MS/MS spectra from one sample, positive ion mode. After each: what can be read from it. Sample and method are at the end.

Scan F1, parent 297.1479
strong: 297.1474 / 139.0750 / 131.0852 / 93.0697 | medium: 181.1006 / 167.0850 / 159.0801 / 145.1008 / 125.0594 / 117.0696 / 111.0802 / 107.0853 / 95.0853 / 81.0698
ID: Ion formula probably C19H21O3+. May be an in-source fragment. Estimated probability 0.85. Elutes at 533 s.
Peak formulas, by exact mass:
- 297.1474 = C19H21O3+ (precursor)
- 181.1006 = C14H13+
- 167.0850 = C13H11+
- 159.0801 = C11H11O+
- 139.0750 = C8H11O2+
- 131.0852 = C10H11+
- 125.0594 = C7H9O2+
- 117.0696 = C9H9+
- 111.0802 = C7H11O+
- 107.0853 = C8H11+
- 95.0853 = C7H11+
- 93.0697 = C7H9+
- 81.0698 = C6H9+

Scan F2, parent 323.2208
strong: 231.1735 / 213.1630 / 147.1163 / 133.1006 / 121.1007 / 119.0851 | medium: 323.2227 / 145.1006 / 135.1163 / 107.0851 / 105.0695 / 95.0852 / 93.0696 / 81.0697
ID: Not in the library, but it fragments like Dihydrotestosterone (CC12CCC3C(CCC4CC(=O)CCC43C)C1CCC2O) offset by +31.9898 = +O2. Likely C19H30O4, observed as [M+H]+. The link is tentative. Elutes at 547 s.
Peak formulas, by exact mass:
- 323.2227 = C19H31O4+ (precursor)
- 213.1630 = C16H21+
- 147.1163 = C11H15+
- 135.1163 = C10H15+
- 119.0851 = C9H11+
- 107.0851 = C8H11+
- 105.0695 = C8H9+
- 95.0852 = C7H11+
- 93.0696 = C7H9+
- 81.0697 = C6H9+

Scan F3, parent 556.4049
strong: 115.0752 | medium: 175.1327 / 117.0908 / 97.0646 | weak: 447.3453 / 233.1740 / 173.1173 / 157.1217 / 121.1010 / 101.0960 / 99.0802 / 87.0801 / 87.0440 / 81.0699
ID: Ion C27H58NO10+, likely [M+NH4]+ of C27H54O10; structure open. Estimated probability 0.96. Elutes at 532 s.
Peak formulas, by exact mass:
- 233.1740 = C12H25O4+
- 175.1327 = C9H19O3+
- 173.1173 = C9H17O3+
- 117.0908 = C6H13O2+
- 115.0752 = C6H11O2+
- 99.0802 = C6H11O+
- 97.0646 = C6H9O+

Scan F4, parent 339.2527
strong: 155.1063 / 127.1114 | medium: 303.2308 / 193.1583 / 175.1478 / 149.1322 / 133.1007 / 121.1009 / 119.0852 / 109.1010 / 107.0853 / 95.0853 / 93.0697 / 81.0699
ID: Composition C20H35O4+; not identified further. Estimated probability 1.00. Elutes at 494 s.
Peak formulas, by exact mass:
- 303.2308 = C20H31O2+ loss of 2 H2O
- 193.1583 = C13H21O+
- 175.1478 = C13H19+
- 155.1063 = C9H15O2+
- 149.1322 = C11H17+
- 127.1114 = C8H15O+
- 119.0852 = C9H11+
- 109.1010 = C8H13+
- 107.0853 = C8H11+
- 95.0853 = C7H11+
- 93.0697 = C7H9+
- 81.0699 = C6H9+

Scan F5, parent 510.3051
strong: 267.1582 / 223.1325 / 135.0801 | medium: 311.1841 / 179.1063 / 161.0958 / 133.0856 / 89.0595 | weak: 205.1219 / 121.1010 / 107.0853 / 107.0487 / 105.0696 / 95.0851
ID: Ion C27H44NO8+, likely [M+NH4]+ of C27H40O8; structure open. Class: Benzene and substituted derivatives. Estimated probability 0.97. Elutes at 505 s.
Peak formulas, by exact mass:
- 311.1841 = C17H27O5+
- 267.1582 = C15H23O4+
- 223.1325 = C13H19O3+
- 179.1063 = C11H15O2+
- 161.0958 = C11H13O+
- 135.0801 = C9H11O+
- 107.0487 = C7H7O+
Chance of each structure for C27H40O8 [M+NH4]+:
- CC(C)(c1ccc(OCCOCCOCCO)cc1)c1ccc(OCCOCCOCCO)cc1 (0.25)
- CC(C)(c1ccc(OCCOCCO)cc1)c1ccc(OCCOCCOCCOCCO)cc1 (in silico) (0.08)
- CCC(c1ccc(OCCOCCOCCO)cc1)c1ccc(OCCOCCOCCO)cc1 (0.04)
- something else (0.63)

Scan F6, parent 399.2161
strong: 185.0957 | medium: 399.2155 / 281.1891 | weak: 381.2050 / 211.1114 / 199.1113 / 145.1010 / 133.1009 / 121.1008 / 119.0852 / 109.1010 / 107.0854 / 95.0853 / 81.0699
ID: Composition C24H31O5+; not identified further. Estimated probability 1.00. Elutes at 518 s.
Peak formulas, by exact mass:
- 399.2155 = C24H31O5+ (precursor)
- 381.2050 = C24H29O4+ loss of H2O
- 281.1891 = C20H25O+
- 211.1114 = C15H15O+
- 199.1113 = C14H15O+
- 185.0957 = C13H13O+
- 119.0852 = C9H11+
- 109.1010 = C8H13+
- 107.0854 = C8H11+
- 95.0853 = C7H11+
- 81.0699 = C6H9+

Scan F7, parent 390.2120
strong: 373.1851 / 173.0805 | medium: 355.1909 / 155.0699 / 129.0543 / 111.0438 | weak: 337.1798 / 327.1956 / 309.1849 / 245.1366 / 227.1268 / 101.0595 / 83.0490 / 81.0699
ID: Ion C18H32NO8+, likely [M+NH4]+ of C18H28O8; structure open. Class: Carboxylic acids and derivatives. Estimated probability 0.97. Elutes at 520 s.
Peak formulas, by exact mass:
- 373.1851 = C18H29O8+ loss of NH3
- 227.1268 = C12H19O4+
- 173.0805 = C8H13O4+
- 155.0699 = C8H11O3+
- 129.0543 = C6H9O3+
- 111.0438 = C6H7O2+
- 101.0595 = C5H9O2+
- 83.0490 = C5H7O+
Chance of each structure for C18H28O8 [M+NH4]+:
- O=C1CCCCC(=O)OCCOC(=O)CCCCC(=O)OCCCCO1 (in silico) (0.11)
- something else (0.89)

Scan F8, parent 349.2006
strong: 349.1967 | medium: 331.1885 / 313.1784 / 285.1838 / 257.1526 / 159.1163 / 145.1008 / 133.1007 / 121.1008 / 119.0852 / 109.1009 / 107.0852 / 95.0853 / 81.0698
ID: Unknown. Elutes at 528 s.

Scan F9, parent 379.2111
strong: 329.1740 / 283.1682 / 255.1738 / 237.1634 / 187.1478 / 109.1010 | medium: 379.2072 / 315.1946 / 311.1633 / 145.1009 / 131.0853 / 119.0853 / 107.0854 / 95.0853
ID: Composition C21H31O6+; not identified further. Estimated probability 1.00. Elutes at 502 s.
Peak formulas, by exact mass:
- 379.2072 = C21H31O6+ (precursor)
- 329.1740 = C20H25O4+ loss of CH6O2
- 315.1946 = C20H27O3+ loss of CH2O2 + H2O
- 311.1633 = C20H23O3+ loss of CH8O3
- 283.1682 = C19H23O2+ loss of C2H8O4
- 255.1738 = C18H23O+
- 237.1634 = C18H21+
- 187.1478 = C14H19+
- 131.0853 = C10H11+
- 119.0853 = C9H11+
- 109.1010 = C8H13+
- 107.0854 = C8H11+
- 95.0853 = C7H11+

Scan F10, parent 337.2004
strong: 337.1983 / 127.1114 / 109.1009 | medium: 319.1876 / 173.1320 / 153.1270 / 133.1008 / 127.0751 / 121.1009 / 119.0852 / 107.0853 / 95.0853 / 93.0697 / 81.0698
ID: Composition C19H29O5+; not identified further. Estimated probability 0.94. Elutes at 521 s.
Peak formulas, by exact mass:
- 337.1983 = C19H29O5+ (precursor)
- 173.1320 = C13H17+
- 153.1270 = C10H17O+
- 127.1114 = C8H15O+
- 127.0751 = C7H11O2+
- 119.0852 = C9H11+
- 109.1009 = C8H13+
- 107.0853 = C8H11+
- 95.0853 = C7H11+
- 93.0697 = C7H9+
- 81.0698 = C6H9+

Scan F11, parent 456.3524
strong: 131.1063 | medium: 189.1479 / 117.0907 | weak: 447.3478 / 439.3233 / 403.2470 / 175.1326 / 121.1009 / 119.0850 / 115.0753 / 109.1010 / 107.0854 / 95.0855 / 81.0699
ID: Ion C22H50NO8+, likely [M+NH4]+ of C22H46O8; structure open. Class: Organooxygen compounds. Estimated probability 0.98. Elutes at 505 s.
Peak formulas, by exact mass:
- 189.1479 = C10H21O3+
- 175.1326 = C9H19O3+
- 131.1063 = C7H15O2+
- 119.0850 = C9H11+
- 117.0907 = C6H13O2+
- 115.0753 = C6H11O2+
- 109.1010 = C8H13+
- 107.0854 = C8H11+
- 95.0855 = C7H11+
- 81.0699 = C6H9+
Chance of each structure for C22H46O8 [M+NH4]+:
- COCC(C)OCC(C)OCC(C)OCC(C)OCC(C)OCC(C)OCC(C)O (0.13)
- COC(C)COC(C)COC(C)COC(C)COC(C)COC(C)COC(C)CO (0.07)
- something else (0.80)

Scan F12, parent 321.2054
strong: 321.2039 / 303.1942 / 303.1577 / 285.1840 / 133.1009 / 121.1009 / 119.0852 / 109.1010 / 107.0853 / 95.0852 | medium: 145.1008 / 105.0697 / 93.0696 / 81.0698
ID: Composition C19H29O4+; not identified further. Estimated probability 1.00. Elutes at 509 s.
Peak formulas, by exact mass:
- 321.2039 = C19H29O4+ (precursor)
- 303.1942 = C19H27O3+ loss of H2O
- 285.1840 = C19H25O2+ loss of 2 H2O
- 119.0852 = C9H11+
- 109.1010 = C8H13+
- 107.0853 = C8H11+
- 105.0697 = C8H9+
- 95.0852 = C7H11+
- 93.0696 = C7H9+
- 81.0698 = C6H9+

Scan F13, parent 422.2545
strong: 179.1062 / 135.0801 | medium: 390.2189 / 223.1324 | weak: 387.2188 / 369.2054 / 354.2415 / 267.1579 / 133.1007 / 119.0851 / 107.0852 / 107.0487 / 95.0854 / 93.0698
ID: Ion C23H36NO6+, likely [M+NH4]+ of C23H32O6; structure open. Class: Benzene and substituted derivatives. Estimated probability 0.95. Elutes at 495 s.
Peak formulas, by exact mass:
- 369.2054 = C23H29O4+ loss of 2 H2O + NH3
- 267.1579 = C15H23O4+
- 223.1324 = C13H19O3+
- 179.1062 = C11H15O2+
- 135.0801 = C9H11O+
- 107.0487 = C7H7O+
Chance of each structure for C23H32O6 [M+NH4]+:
- CC(C)(c1ccc(OCCOCCO)cc1)c1ccc(OCCOCCO)cc1 (0.18)
- CC(C)(c1ccc(OCCO)cc1)c1ccc(OCCOCCOCCO)cc1 (in silico) (0.18)
- something else (0.64)

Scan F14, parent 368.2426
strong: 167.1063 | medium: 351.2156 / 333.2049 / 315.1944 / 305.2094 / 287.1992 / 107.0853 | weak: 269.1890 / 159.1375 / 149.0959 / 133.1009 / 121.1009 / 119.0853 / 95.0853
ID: Composition C20H34NO5+; not identified further. Estimated probability 1.00. Elutes at 531 s.
Peak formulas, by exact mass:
- 351.2156 = C20H31O5+ loss of NH3
- 333.2049 = C20H29O4+ loss of H2O + NH3
- 315.1944 = C20H27O3+ loss of 2 H2O + NH3
- 305.2094 = C19H29O3+ loss of CH5NO2
- 287.1992 = C19H27O2+ loss of CH7NO3
- 269.1890 = C19H25O+ loss of CH9NO4
- 167.1063 = C10H15O2+
- 159.1375 = C9H19O2+
- 149.0959 = C10H13O+
- 119.0853 = C9H11+
- 107.0853 = C8H11+
- 95.0853 = C7H11+

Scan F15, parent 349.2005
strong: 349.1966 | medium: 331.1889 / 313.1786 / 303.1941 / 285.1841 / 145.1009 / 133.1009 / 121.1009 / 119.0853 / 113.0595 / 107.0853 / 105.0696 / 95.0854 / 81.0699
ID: No annotation. Elutes at 509 s.

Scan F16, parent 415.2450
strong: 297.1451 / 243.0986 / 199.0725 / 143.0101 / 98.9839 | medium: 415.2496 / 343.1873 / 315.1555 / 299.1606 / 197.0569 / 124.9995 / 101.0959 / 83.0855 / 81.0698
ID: C18H39O8P, [M+H]+: CCCCOCCOP(=O)(OCCOCCCC)OCCOCCC(C)O or an isomer (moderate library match). Elutes at 541 s.
Peak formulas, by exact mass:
- 343.1873 = C14H32O7P+ loss of C4H8O
- 315.1555 = C12H28O7P+
- 299.1606 = C12H28O6P+
- 297.1451 = C12H26O6P+
- 243.0986 = C8H20O6P+
- 199.0725 = C6H16O5P+
- 197.0569 = C6H14O5P+
- 143.0101 = C2H8O5P+
- 124.9995 = C2H6O4P+
- 101.0959 = C6H13O+
- 98.9839 = H4O4P+
- 83.0855 = C6H11+
- 81.0698 = C6H9+

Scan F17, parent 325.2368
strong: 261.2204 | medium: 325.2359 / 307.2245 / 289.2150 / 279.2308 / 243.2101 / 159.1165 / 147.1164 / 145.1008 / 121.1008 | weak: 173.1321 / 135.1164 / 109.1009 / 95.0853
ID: Ion C19H33O4+, likely [M+H]+ of C19H32O4; structure open. Estimated probability 0.76. Elutes at 503 s.
Peak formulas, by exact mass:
- 325.2359 = C19H33O4+ (precursor)
- 289.2150 = C19H29O2+ loss of 2 H2O
- 279.2308 = C18H31O2+ loss of CH2O2
- 261.2204 = C18H29O+ loss of CH2O2 + H2O
- 243.2101 = C18H27+ loss of CH6O4
- 173.1321 = C13H17+
- 147.1164 = C11H15+
- 135.1164 = C10H15+
- 109.1009 = C8H13+
- 95.0853 = C7H11+

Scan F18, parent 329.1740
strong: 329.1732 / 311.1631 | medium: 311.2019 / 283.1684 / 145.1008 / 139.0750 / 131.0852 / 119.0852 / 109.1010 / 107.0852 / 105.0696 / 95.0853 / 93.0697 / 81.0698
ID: Composition C20H25O4+; not identified further. Estimated probability 0.99. Elutes at 517 s.
Peak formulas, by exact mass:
- 329.1732 = C20H25O4+ (precursor)
- 311.1631 = C20H23O3+ loss of H2O
- 283.1684 = C19H23O2+ loss of CH2O2
- 139.0750 = C8H11O2+
- 131.0852 = C10H11+
- 119.0852 = C9H11+
- 109.1010 = C8H13+
- 107.0852 = C8H11+
- 105.0696 = C8H9+
- 95.0853 = C7H11+
- 93.0697 = C7H9+
- 81.0698 = C6H9+

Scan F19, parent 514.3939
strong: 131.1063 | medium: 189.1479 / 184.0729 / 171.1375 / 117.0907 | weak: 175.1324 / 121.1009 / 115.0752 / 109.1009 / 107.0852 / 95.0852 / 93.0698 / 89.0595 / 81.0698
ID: Ion C25H56NO9+, likely [M+NH4]+ of C25H52O9; structure open. Class: Organooxygen compounds. Estimated probability 0.94. Elutes at 552 s.
Peak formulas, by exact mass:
- 189.1479 = C10H21O3+
- 184.0729 = C9H12O4+•
- 175.1324 = C9H19O3+
- 171.1375 = C10H19O2+
- 131.1063 = C7H15O2+
- 117.0907 = C6H13O2+
- 115.0752 = C6H11O2+
- 109.1009 = C8H13+
- 107.0852 = C8H11+
- 95.0852 = C7H11+
- 93.0698 = C7H9+
- 89.0595 = C4H9O2+
- 81.0698 = C6H9+

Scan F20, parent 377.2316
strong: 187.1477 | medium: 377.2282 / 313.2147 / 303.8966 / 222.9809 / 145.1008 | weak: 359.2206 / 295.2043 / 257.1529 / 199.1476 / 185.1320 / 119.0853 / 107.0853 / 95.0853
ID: Composition C22H33O5+; not identified further. Estimated probability 1.00. Elutes at 530 s.
Peak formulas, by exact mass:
- 377.2282 = C22H33O5+ (precursor)
- 359.2206 = C22H31O4+ loss of H2O
- 313.2147 = C21H29O2+ loss of CH2O2 + H2O
- 295.2043 = C21H27O+ loss of CH6O4
- 257.1529 = C17H21O2+
- 199.1476 = C15H19+
- 187.1477 = C14H19+
- 185.1320 = C14H17+
- 119.0853 = C9H11+
- 107.0853 = C8H11+
- 95.0853 = C7H11+

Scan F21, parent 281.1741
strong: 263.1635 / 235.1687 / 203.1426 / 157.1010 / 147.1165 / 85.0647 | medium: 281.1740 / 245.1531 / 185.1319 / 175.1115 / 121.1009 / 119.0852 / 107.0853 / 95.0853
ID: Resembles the [M+H-H2O]+ spectrum of Dihydroartemisinin (CC1CCC2C(C)C(O)OC3OC4(C)CCC1C32OO4, m/z 267.1591); the precursor differs by +CH2. Ion formula C16H25O4+. The link is tentative. Elutes at 512 s.
Peak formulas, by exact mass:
- 281.1740 = C16H25O4+ (precursor)
- 263.1635 = C16H23O3+ loss of H2O
- 245.1531 = C16H21O2+ loss of 2 H2O
- 235.1687 = C15H23O2+ loss of CH2O2
- 203.1426 = C14H19O+ loss of C2H6O3
- 185.1319 = C14H17+ loss of C2H8O4
- 175.1115 = C12H15O+
- 147.1165 = C11H15+
- 119.0852 = C9H11+
- 107.0853 = C8H11+
- 95.0853 = C7H11+
- 85.0647 = C5H9O+

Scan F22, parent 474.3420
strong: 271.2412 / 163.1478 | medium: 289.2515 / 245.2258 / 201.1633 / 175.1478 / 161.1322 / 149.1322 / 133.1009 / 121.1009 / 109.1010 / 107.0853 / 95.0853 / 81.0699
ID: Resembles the [M+NH4]+ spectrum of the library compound (C=C1C(OC2OCC(O)C(O)C2O)CC2C(C)(C)C(O)CCC2(C)C1CCC(C)=CCO, m/z 472.3269); the precursor differs by +H2. Formula C25H44O7, [M+NH4]+. The formula is firmer than the structure. Elutes at 538 s.
Peak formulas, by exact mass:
- 201.1633 = C15H21+
- 175.1478 = C13H19+
- 163.1478 = C12H19+
- 161.1322 = C12H17+
- 149.1322 = C11H17+
- 109.1010 = C8H13+
- 107.0853 = C8H11+
- 95.0853 = C7H11+
- 81.0699 = C6H9+

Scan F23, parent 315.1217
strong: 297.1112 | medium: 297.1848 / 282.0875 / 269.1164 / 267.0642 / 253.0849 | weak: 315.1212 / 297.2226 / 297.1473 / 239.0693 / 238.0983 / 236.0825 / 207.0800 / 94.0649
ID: Ion C18H19O5+, likely [M+H]+ of C18H18O5; structure open. Estimated probability 0.98. Elutes at 544 s.
Peak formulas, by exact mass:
- 315.1212 = C18H19O5+ (precursor)
- 297.1112 = C18H17O4+ loss of H2O
- 282.0875 = C17H14O4+•
- 269.1164 = C17H17O3+ loss of CH2O2
- 267.0642 = C16H11O4+ loss of C2H8O
- 253.0849 = C16H13O3+ loss of C2H6O2
- 239.0693 = C15H11O3+ loss of C3H8O2
- 207.0800 = C15H11O+

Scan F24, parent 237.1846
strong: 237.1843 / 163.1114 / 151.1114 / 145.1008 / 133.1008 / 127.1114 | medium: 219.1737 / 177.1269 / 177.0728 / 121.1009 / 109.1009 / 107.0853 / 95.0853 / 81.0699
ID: Ion C15H25O2+, likely [M+H]+ of C15H24O2; structure open. Estimated probability 0.94. Elutes at 529 s.
Peak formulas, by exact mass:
- 237.1843 = C15H25O2+ (precursor)
- 219.1737 = C15H23O+ loss of H2O
- 177.1269 = C12H17O+ loss of C3H8O
- 163.1114 = C11H15O+ loss of C4H10O
- 151.1114 = C10H15O+ loss of C5H10O
- 127.1114 = C8H15O+
- 109.1009 = C8H13+
- 107.0853 = C8H11+
- 95.0853 = C7H11+
- 81.0699 = C6H9+

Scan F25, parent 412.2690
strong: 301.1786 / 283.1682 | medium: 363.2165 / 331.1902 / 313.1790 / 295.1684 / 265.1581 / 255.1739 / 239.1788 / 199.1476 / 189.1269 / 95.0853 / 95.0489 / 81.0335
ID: Ion C22H38NO6+, likely [M+NH4]+ of C22H34O6; structure open. Estimated probability 0.98. Elutes at 525 s.
Peak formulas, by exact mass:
- 363.2165 = C21H31O5+ loss of CH7NO
- 331.1902 = C20H27O4+ loss of C2H11NO2
- 313.1790 = C20H25O3+ loss of C2H13NO3
- 301.1786 = C19H25O3+
- 295.1684 = C20H23O2+
- 283.1682 = C19H23O2+
- 265.1581 = C19H21O+
- 199.1476 = C15H19+
- 189.1269 = C13H17O+
- 95.0853 = C7H11+
- 95.0489 = C6H7O+
- 81.0335 = C5H5O+

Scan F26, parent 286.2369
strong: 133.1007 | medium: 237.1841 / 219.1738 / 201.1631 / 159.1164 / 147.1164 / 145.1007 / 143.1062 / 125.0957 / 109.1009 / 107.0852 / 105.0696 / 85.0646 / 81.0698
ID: Ion formula probably C16H32NO3+. Estimated probability 0.65. Elutes at 546 s.
Peak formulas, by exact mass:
- 237.1841 = C15H25O2+ loss of CH7NO
- 219.1738 = C15H23O+ loss of CH9NO2
- 201.1631 = C15H21+ loss of CH11NO3
- 147.1164 = C11H15+
- 143.1062 = C8H15O2+
- 125.0957 = C8H13O+
- 109.1009 = C8H13+
- 107.0852 = C8H11+
- 105.0696 = C8H9+
- 85.0646 = C5H9O+
- 81.0698 = C6H9+

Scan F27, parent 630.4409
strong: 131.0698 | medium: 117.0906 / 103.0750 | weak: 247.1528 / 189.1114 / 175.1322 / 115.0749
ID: Ion C30H64NO12+, likely [M+NH4]+ of C30H60O12; structure open. Estimated probability 0.96. Elutes at 550 s.
Peak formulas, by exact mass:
- 189.1114 = C9H17O4+
- 175.1322 = C9H19O3+
- 131.0698 = C6H11O3+
- 117.0906 = C6H13O2+
- 103.0750 = C5H11O2+
Chance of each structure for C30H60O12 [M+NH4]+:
- CC(O)COC(C)COC(C)COC(C)COC(C)COC(C)COC(C)COC(C)COC(C)COC(C)C(=O)O (in silico) (0.09)
- CC(O)COC(C)COC(C)COC(C)COC(C)COC(C)COC(C)COC(C)COC(C)COCCC(=O)O (0.06)
- something else (0.85)

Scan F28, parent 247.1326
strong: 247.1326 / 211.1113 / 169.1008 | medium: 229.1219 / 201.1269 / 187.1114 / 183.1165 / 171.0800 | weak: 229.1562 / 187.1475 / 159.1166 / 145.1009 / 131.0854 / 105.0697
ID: Composition C15H19O3+; not identified further. Estimated probability 1.00. Elutes at 510 s.
Peak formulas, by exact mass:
- 247.1326 = C15H19O3+ (precursor)
- 229.1219 = C15H17O2+ loss of H2O
- 211.1113 = C15H15O+ loss of 2 H2O
- 201.1269 = C14H17O+ loss of CH2O2
- 187.1114 = C13H15O+ loss of C2H4O2
- 183.1165 = C14H15+ loss of CH2O2 + H2O
- 171.0800 = C12H11O+ loss of C3H8O2
- 169.1008 = C13H13+ loss of C2H6O3
- 131.0854 = C10H11+
- 105.0697 = C8H9+

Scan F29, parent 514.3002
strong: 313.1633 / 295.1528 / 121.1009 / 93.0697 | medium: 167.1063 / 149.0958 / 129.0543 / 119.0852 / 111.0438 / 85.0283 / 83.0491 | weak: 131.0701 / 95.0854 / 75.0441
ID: Level 3: related to the [M+NH4]+ ion of Cuniloside, CC(C)(O)C1CC=C(C(=O)OCC2OC(OC(=O)C3=CCC(C(C)(C)O)CC3)C(O)C(O)C2O)CC1, with -O (-15.9949 Da). That gives C26H40O9 ([M+NH4]+). The scaffold is a hypothesis. Elutes at 504 s.
Peak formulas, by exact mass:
- 313.1633 = C16H25O6+
- 295.1528 = C16H23O5+
- 167.1063 = C10H15O2+
- 149.0958 = C10H13O+
- 129.0543 = C6H9O3+
- 119.0852 = C9H11+
- 111.0438 = C6H7O2+
- 95.0854 = C7H11+
- 93.0697 = C7H9+
- 85.0283 = C4H5O2+
- 83.0491 = C5H7O+

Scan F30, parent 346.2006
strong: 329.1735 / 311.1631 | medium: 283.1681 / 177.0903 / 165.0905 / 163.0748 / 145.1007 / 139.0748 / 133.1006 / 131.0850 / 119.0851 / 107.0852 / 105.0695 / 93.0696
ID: Ion C20H28NO4+, likely [M+NH4]+ of C20H24O4; structure open. Estimated probability 0.99. Elutes at 549 s.
Peak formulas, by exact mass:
- 329.1735 = C20H25O4+ loss of NH3
- 311.1631 = C20H23O3+ loss of H2O + NH3
- 283.1681 = C19H23O2+ loss of CH5NO2
- 177.0903 = C11H13O2+
- 165.0905 = C10H13O2+
- 163.0748 = C10H11O2+
- 139.0748 = C8H11O2+
- 131.0850 = C10H11+
- 119.0851 = C9H11+
- 107.0852 = C8H11+
- 105.0695 = C8H9+
- 93.0696 = C7H9+
Chance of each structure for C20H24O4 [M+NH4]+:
- CC1CCC2=C(C(=O)OC2)C2C=CC2C1(C)CCC1=CCOC1=O (0.10)
- Crocetin, CC(C=CC=C(C)C(=O)O)=CC=CC=C(C)C=CC=C(C)C(=O)O (0.08)
- something else (0.82)
